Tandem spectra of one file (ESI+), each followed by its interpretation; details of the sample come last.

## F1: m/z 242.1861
242.1877:100 precursor
225.1600:94 C12H21N2O2+
141.1021:21 C7H13N2O+
84.0805:21 C5H10N+
113.1071:16 C6H13N2+
86.0963:14 C5H12N+
152.1437:13 C10H18N+
197.1645:13 C11H21N2O+
112.0750:9 C6H10NO+
226.1663:9
198.1626:5
129.1041:5
85.0411:5
113.0338:4
197.1377:3
167.1464:2
227.1077:2
84.0459:2
176.0705:2
123.0896:2
-> Likely formula C12H23N3O2 ([M+H]+, ion C12H24N3O2+). (p = 0.73). Retention 0.7 min.
Ranked candidates for C12H23N3O2 [M+H]+: 3-(4-aminobutyl)-6-(2-methylpropyl)piperazine-2,5-dione, CC(C)CC1NC(=O)C(CCCCN)NC1=O: 0.40 | 3-(4-aminobutyl)-6-[(2S)-butan-2-yl]piperazine-2,5-dione, CCC(C)C1NC(=O)C(CCCCN)NC1=O (in silico): 0.10 | none of these: 0.50

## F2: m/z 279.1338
116.0701:100 C5H10NO2+
136.0744:93 C8H10NO+
137.0802:15
120.0775:14
119.0477:11 C8H7O+
91.0526:10
86.0956:9 C5H12N+
86.0605:8
112.0860:8
172.0890:8
117.0729:8
84.0784:7
118.0618:6
203.1236:5
88.0618:5
273.7820:5
82.0648:4
147.0495:4
161.0854:4
233.1402:4
239.9866:4
183.1128:4
240.1783:4
250.1241:4
98.0601:4
185.0590:4
187.1043:4
238.1208:4
-> C14H18N2O4, [M+H]+: tyrosyl-proline or an isomer (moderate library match). NC(Cc1ccc(O)cc1)C(=O)N1CCCC1C(=O)O. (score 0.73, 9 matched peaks). Retention 0.8 min.

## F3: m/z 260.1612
143.1182:100 C7H15N2O+
86.0957:63 C5H12N+
171.1129:19 C8H15N2O2+
197.1300:6
129.1050:5
136.0735:5
157.1344:5
75.0561:4
84.0436:3
183.0892:3
139.0521:3
180.0855:3
132.1031:3
178.9796:3
203.1434:3
111.0926:3
244.1354:3
144.1194:2
84.0768:2
93.0717:2
106.0528:2
193.1465:2
161.0380:2
244.1716:2
96.0821:2
110.0790:2
130.0507:2
87.1000:2
-> Likely formula C11H21N3O4 ([M+H]+, ion C11H22N3O4+). (p = 0.95). Retention 0.6 min.
Ranked candidates for C11H21N3O4 [M+H]+: Gly-Ile-Ala, CCC(C)C(NC(=O)CN)C(=O)NC(C)C(=O)O: 0.22 | Gly-Leu-Ala, CC(C)CC(NC(=O)CN)C(=O)NC(C)C(=O)O: 0.06 | Gly-Ala-Ile, CCC(C)C(NC(=O)C(C)NC(=O)CN)C(=O)O: 0.05 | none of these: 0.67

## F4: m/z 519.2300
259.0915:100 C10H15N2O6+
277.1037:64 C10H17N2O7+
215.1380:61 C10H19N2O3+
84.0432:36 C4H6NO+
86.0940:32
243.1349:32 C11H19N2O4+
225.1216:29 C11H17N2O3+
148.0594:29 C5H10NO4+
516.2782:29
197.1292:28 C10H17N2O2+
102.0541:27 C4H8NO2+
241.0816:26 C10H13N2O5+
354.1682:25
129.0973:24
260.0942:24
130.0510:24 C8H6N2+•
326.1626:20 C19H22N2O3+•
170.1198:19
519.2314:15 precursor
152.1050:15 C7H12N4+•
226.1290:12 C8H20NO6+
187.1068:11 C8H15N2O3+
120.0815:11 C8H10N+
345.1374:11
314.1548:10 C10H24N3O8+
167.0789:10
517.2375:10
127.0827:10
-> Likely formula C21H34N4O11 ([M+H]+, ion C21H35N4O11+). (p = 0.94). Retention 0.8 min.
Ranked candidates for C21H34N4O11 [M+H]+: CC(C)CC(NC(=O)C(N)CCC(=O)O)C(=O)NC(CCC(=O)O)C(=O)NC(CCC(=O)O)C(=O)O (in silico): 0.15 | none of these: 0.85

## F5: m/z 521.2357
317.1450:100 C12H21N4O6+
120.0805:22 C8H10N+
143.0808:17 C6H11N2O2+
147.0787:15 C8H9N3+•
86.0604:15 C4H8NO+
204.0959:11
84.0417:8
177.1056:7
101.0713:7 C4H9N2O+
205.0961:7 C11H13N2O2+
230.1327:6
130.0491:6 C5H8NO3+
318.1464:5
187.0682:5
418.2425:5 C21H32N5O4+
129.0622:5
170.0446:5
133.0602:5 C4H9N2O3+
455.7302:5
166.0907:4
171.0414:4
314.9106:4
316.8994:4
349.0455:4
359.1273:4
129.1020:4
176.0725:4
126.0417:4
-> Likely formula C23H32N6O8 ([M+H]+, ion C23H33N6O8+). (p = 0.92). Retention 1.3 min.
Ranked candidates for C23H32N6O8 [M+H]+: NCC(=O)NC(Cc1ccccc1)C(=O)N1CC(O)CC1C(=O)NCC(=O)NC(CCC(N)=O)C(=O)O (in silico): 0.21 | none of these: 0.79

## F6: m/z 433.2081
188.0695:100 C11H10NO2+
205.0967:52 C11H13N2O2+
146.0592:29 C9H8NO+
118.0652:15 C8H8N+
189.0768:14 C9H9N4O+
144.0794:9 C10H10N+
86.0964:8 C5H12N+
132.0807:7 C9H10N+
206.0935:7
170.0631:6
142.0611:5 C5H8N3O2+
147.0685:4
431.2121:4
159.0925:4
190.0721:4
431.2502:4
160.0893:3
145.0842:3
128.0494:3
130.0667:3
143.0697:3
155.0565:3
143.0808:3
245.0999:3
312.1947:3
129.1015:3
163.0639:3
211.1429:3
-> Likely formula C21H28N4O6 ([M+H]+, ion C21H29N4O6+). (p = 0.93). Retention 0.9 min.

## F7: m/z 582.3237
582.3235:100 precursor
129.1017:46 C6H13N2O+
215.1396:19 C10H19N2O3+
240.1341:13 C11H18N3O3+
84.0803:13 C5H10N+
368.1926:10 C16H26N5O5+
84.0437:6 C4H6NO+
129.0648:6 C5H9N2O2+
130.1062:4
351.1642:4 C16H23N4O5+
240.1002:3
465.2458:3
369.1920:3
216.1404:2
167.0827:2
286.1414:2
454.2323:2
169.1363:2
195.0810:2 C14H11O+
564.3162:2 C26H42N7O7+
239.1503:2
254.1490:2
143.0813:2
187.1086:2
187.0750:2
565.3044:1
343.2420:1
147.1143:1
-> Likely formula C26H43N7O8 ([M+H]+, ion C26H44N7O8+). (p = 0.97). Retention 0.8 min.

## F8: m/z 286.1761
127.0855:100 C6H11N2O+
155.0811:76 C7H11N2O2+
229.1524:68 C11H21N2O3+
86.0956:20 C5H12N+
286.1757:15 precursor
156.0807:8 C11H10N+
240.1681:7 C12H22N3O2+
269.1505:7 C13H21N2O4+
128.0885:6
230.1547:6
116.0664:4
154.0505:3
196.1120:3
225.0598:3
139.0505:3
143.1196:3
154.0742:3
157.1069:3
182.0837:3
109.0689:2
255.0690:2
281.1155:2
144.1083:2
110.0664:2
115.0524:2
118.0940:2
96.0440:2
168.9848:2
-> Likely formula C13H23N3O4 ([M+H]+, ion C13H24N3O4+). Likely class: Polypeptides. (p = 0.95). Retention 1.0 min.
Ranked candidates for C13H23N3O4 [M+H]+: Gly-Pro-Leu, CC(C)CC(NC(=O)C1CCCN1C(=O)CN)C(=O)O: 0.23 | Gly-Pro-Ile, CCC(C)C(NC(=O)C1CCCN1C(=O)CN)C(=O)O: 0.19 | none of these: 0.58

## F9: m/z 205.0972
188.0704:100 C11H10NO2+
146.0597:29 C9H8NO+
118.0650:12 C8H8N+
144.0799:10 C10H10N+
189.0738:9
159.0917:6 C10H11N2+
132.0799:6 C9H10N+
143.0720:6
205.0958:5 precursor
170.0597:4 C11H8NO+
142.0647:3 C10H8N+
130.0641:3 C9H8N+
115.0540:3 C9H7+
117.0571:3
-> Level 2: Tryptophan | C11H12N2O2 | [M+H]+ | NC(Cc1c[nH]c2ccccc12)C(=O)O The spectrum does not separate it from O=C(O)CNCc1c[nH]c2ccccc12. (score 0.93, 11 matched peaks) Co-elutes with F6, which gives this ion as a fragment: possibly formed in the source. Retention 0.9 min.

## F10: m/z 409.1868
188.0712:100 C11H10NO2+
205.0977:53 C11H13N2O2+
146.0584:33
189.0740:18
144.0809:14 C10H10N+
159.0947:11
206.0975:11
132.0843:11
143.0714:9
118.0638:8 C8H8N+
86.0951:4 C5H12N+
244.1310:4
116.0704:4 C5H10NO2+
120.0805:4
187.1025:4
249.1547:4
407.1974:3
207.0132:3
393.1801:3
277.1596:3
127.0811:3
129.0985:3
82.0653:3
201.1224:3
119.0458:3
204.0931:3
235.0994:3
197.0530:3
-> The ion is C22H25N4O4+. (p = 0.99). Retention 0.9 min.

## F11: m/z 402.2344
133.0603:100 C4H9N2O3+
232.1290:55 C9H18N3O4+
171.1113:52
270.1806:50 C13H24N3O3+
289.1482:40 C11H21N4O5+
402.2325:34 precursor
86.0958:31 C5H12N+
129.1022:18 C6H13N2O+
157.0982:13
143.1168:8 C7H15N2O+
385.2124:8
297.1963:7
271.1866:7
155.0816:7 C7H11N2O2+
134.0605:7 C8H8NO+
272.1319:7
187.1052:6
230.1173:6 C14H16NO2+
225.1600:6 C12H21N2O2+
290.1509:6
159.0810:6 C11H11O+
242.1898:5
88.0399:5 C3H6NO2+
188.1108:4
130.1048:4
400.7093:4
325.1759:3
87.0539:3
-> Likely formula C17H31N5O6 ([M+H]+, ion C17H32N5O6+). Likely class: Polypeptides. (p = 0.97). Retention 1.1 min.
Ranked candidates for C17H31N5O6 [M+H]+: CCC(C)C(N)C(=O)NCC(=O)NC(C(=O)NC(CC(N)=O)C(=O)O)C(C)C (in silico): 0.07 | CC(C)CC(N)C(=O)NCC(=O)NC(C(=O)NC(CC(N)=O)C(=O)O)C(C)C (in silico): 0.05 | none of these: 0.88

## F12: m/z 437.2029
203.1026:100 C8H15N2O4+
136.0748:31 C8H10NO+
207.1128:14 C11H15N2O2+
235.1071:6 C12H15N2O3+
204.1073:5
119.0486:4
-> Likely formula C20H28N4O7 ([M+H]+, ion C20H29N4O7+). (p = 0.95). Retention 0.7 min.
Ranked candidates for C20H28N4O7 [M+H]+: CC(N)C(=O)NC(Cc1ccc(O)cc1)C(=O)N1CCCC1C(=O)NC(CO)C(=O)O (in silico): 0.21 | none of these: 0.79

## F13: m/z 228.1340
211.1074:100 C10H15N2O3+
141.1013:32 C7H13N2O+
169.0968:26 C8H13N2O2+
86.0968:18 C5H12N+
113.1067:15 C6H13N2+
212.1122:11
84.0800:8 C5H10N+
228.1347:6 precursor
181.0973:6 C9H13N2O2+
205.0827:5
170.9687:4
142.1057:4
183.1476:4
184.1303:4
147.1085:3
196.0774:3
85.0400:3
113.0370:3
98.0233:3
183.7950:3
130.0598:3
125.0705:3
114.0225:3
75.0553:3
170.1013:3
83.0592:2
186.9570:2
123.9441:2
-> Likely formula C10H17N3O3 ([M+H]+, ion C10H18N3O3+). Likely class: Carboxylic acids and derivatives. (p = 0.85). Retention 0.7 min.
Ranked candidates for C10H17N3O3 [M+H]+: Cordycedipeptide A, CCC(C)C1NC(=O)C(CC(N)=O)NC1=O: 0.39 | CC(C)CC1NC(=O)C(CC(N)=O)NC1=O: 0.20 | none of these: 0.41

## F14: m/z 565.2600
331.1636:100 C18H23N2O4+
136.0747:23 C8H10NO+
332.1635:14
565.2562:9 precursor
145.0605:9 C5H9N2O3+
185.0912:9 C8H13N2O3+
207.1169:8 C16H15+
418.6575:8
155.0817:7 C7H11N2O2+
147.0781:7
187.1149:7
492.7374:7
157.0982:7
252.1108:5
127.0879:5
562.2728:5
418.1359:5
452.2133:5 C20H30N5O7+
171.0739:4
500.2854:4
547.2941:4
419.1978:4
494.2206:4
234.1035:4
313.1521:4
208.0987:4
228.0936:4
333.1646:4
-> Likely formula C25H36N6O9 ([M+H]+, ion C25H37N6O9+). (p = 0.94). Retention 1.1 min.
Ranked candidates for C25H36N6O9 [M+H]+: CC(N)C(=O)NC(Cc1ccc(O)cc1)C(=O)N1CCCC1C(=O)NC(CO)C(=O)NCC(=O)NC(C)C(=O)O (in silico): 0.10 | CC(NC(=O)CNC(=O)C(CO)NC(=O)C1CCCN1C(=O)C(C)NC(=O)C(N)Cc1ccc(O)cc1)C(=O)O (in silico): 0.03 | none of these: 0.87

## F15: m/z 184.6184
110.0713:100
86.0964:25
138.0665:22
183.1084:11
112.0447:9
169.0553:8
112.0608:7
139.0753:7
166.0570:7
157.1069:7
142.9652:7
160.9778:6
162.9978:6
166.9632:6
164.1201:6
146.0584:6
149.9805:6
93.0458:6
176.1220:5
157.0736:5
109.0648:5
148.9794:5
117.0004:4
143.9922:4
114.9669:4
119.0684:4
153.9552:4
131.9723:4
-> Unassigned. Retention 1.3 min.

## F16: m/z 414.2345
244.1290:100 C10H18N3O4+
245.1328:12
147.0767:10 C5H11N2O3+
143.1176:5 C7H15N2O+
227.1029:3
130.0490:3
86.0967:3
171.1124:2
-> Likely formula C18H31N5O6 ([M+H]+, ion C18H32N5O6+). (p = 0.99). Retention 1.2 min.
Ranked candidates for C18H31N5O6 [M+H]+: CCC(C)C(NC(=O)CN)C(=O)N1CCCC1C(=O)NC(CCC(N)=O)C(=O)O (in silico): 0.11 | CC(C)CC(NC(=O)CN)C(=O)N1CCCC1C(=O)NC(CCC(N)=O)C(=O)O (in silico): 0.05 | none of these: 0.84

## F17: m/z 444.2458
244.1297:100
230.1139:52 C9H16N3O4+
147.0755:14 C5H11N2O3+
86.0964:11 C5H12N+
245.1325:11
173.1289:8 C8H17N2O2+
231.1183:5
444.2455:4 precursor
185.1652:4
201.1238:4
227.1030:4
130.0511:4
185.1333:3
133.0600:3
213.0882:3
86.0603:2
-> Likely formula C19H33N5O7 ([M+H]+, ion C19H34N5O7+). (p = 0.97). Retention 0.9 min.
Ranked candidates for C19H33N5O7 [M+H]+: CCC(C)C(NC(=O)C(N)CO)C(=O)N1CCCC1C(=O)NC(CCC(N)=O)C(=O)O (in silico): 0.09 | CC(C)CC(NC(=O)C(N)CO)C(=O)N1CCCC1C(=O)NC(CCC(N)=O)C(=O)O (in silico): 0.06 | none of these: 0.85

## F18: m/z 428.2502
244.1288:100 C10H18N3O4+
147.0764:11 C5H11N2O3+
245.1318:11
157.1325:5 C8H17N2O+
86.0971:5 C5H12N+
227.1044:2
130.0481:2
185.1259:2
-> Likely formula C19H33N5O6 ([M+H]+, ion C19H34N5O6+). (p = 1.00). Retention 1.0 min.
Ranked candidates for C19H33N5O6 [M+H]+: CCC(C)C(NC(=O)C(C)N)C(=O)N1CCCC1C(=O)NC(CCC(N)=O)C(=O)O (in silico): 0.14 | CC(C)CC(NC(=O)C(C)N)C(=O)N1CCCC1C(=O)NC(CCC(N)=O)C(=O)O (in silico): 0.09 | none of these: 0.77

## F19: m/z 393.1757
189.0869:100 C7H13N2O4+
120.0802:42 C8H10N+
86.0591:35 C4H8NO+
177.1034:31
127.0904:8
97.0311:7
190.0861:7 C11H12NO2+
110.0705:6 C5H8N3+
391.1886:6
171.1087:5
129.0999:4
82.0620:4
205.0930:4
237.1240:4
383.2248:4
115.0851:4
114.0737:3
188.1013:3
285.2091:3
101.0718:3
103.0546:3
180.9793:3
102.0614:3
198.1229:3
227.1825:3
183.1146:3
329.0149:3
149.0207:3
-> Likely formula C18H24N4O6 ([M+H]+, ion C18H25N4O6+). Likely class: Carboxylic acids and derivatives. (p = 0.95). Retention 1.0 min.
Ranked candidates for C18H24N4O6 [M+H]+: NC(Cc1ccccc1)C(=O)NCC(=O)N1CC(O)CC1C(=O)NCC(=O)O (in silico): 0.19 | NCC(=O)NC(Cc1ccccc1)C(=O)N1CC(O)CC1C(=O)NCC(=O)O (in silico): 0.03 | none of these: 0.78

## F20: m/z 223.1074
120.0802:100 C8H10N+ phenylalanine immonium
166.0865:66 C9H12NO2+
177.1018:24 C10H13N2O+
223.1069:7 precursor
167.0908:4
121.0879:4
149.0594:3 C9H9O2+
178.1063:3
112.0868:2
107.0491:2
-> [M+H]+ of Glycyl-L-phenylalanine (C11H14N2O3); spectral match. NCC(=O)NC(Cc1ccccc1)C(=O)O Stereochemistry is not determined. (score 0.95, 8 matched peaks). Retention 0.8 min.

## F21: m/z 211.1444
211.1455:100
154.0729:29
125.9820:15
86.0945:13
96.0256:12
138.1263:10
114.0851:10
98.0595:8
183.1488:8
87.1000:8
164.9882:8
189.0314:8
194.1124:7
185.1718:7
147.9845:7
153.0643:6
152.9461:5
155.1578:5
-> Not annotated. Retention 1.3 min.

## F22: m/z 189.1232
132.1016:100 C6H14NO2+
86.0961:55 C5H12N+
143.1171:48 C7H15N2O+
189.1220:19 precursor
144.1208:8
133.1048:6
120.0782:6
171.1127:3
112.0859:2
-> Likely formula C8H16N2O3 ([M+H]+, ion C8H17N2O3+). Likely class: Carboxylic acids and derivatives. (p = 0.95). Retention 0.6 min.
Ranked candidates for C8H16N2O3 [M+H]+: Gly-Ile, CCC(C)C(NC(=O)CN)C(=O)O: 0.15 | Gly-Leu, CC(C)CC(NC(=O)CN)C(=O)O: 0.12 | none of these: 0.73

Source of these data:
Species named by the depositors: Homo sapiens
MS platform: maXis
Medium: brain heart infusion broth
Material: culture supernatant
Setting: aerobic
Strain: Staphylococcus epidermidis E13A
Extract: SPE, 100% methanol elution
Method: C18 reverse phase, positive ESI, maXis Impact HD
Data set: HMP cultures full set
MassIVE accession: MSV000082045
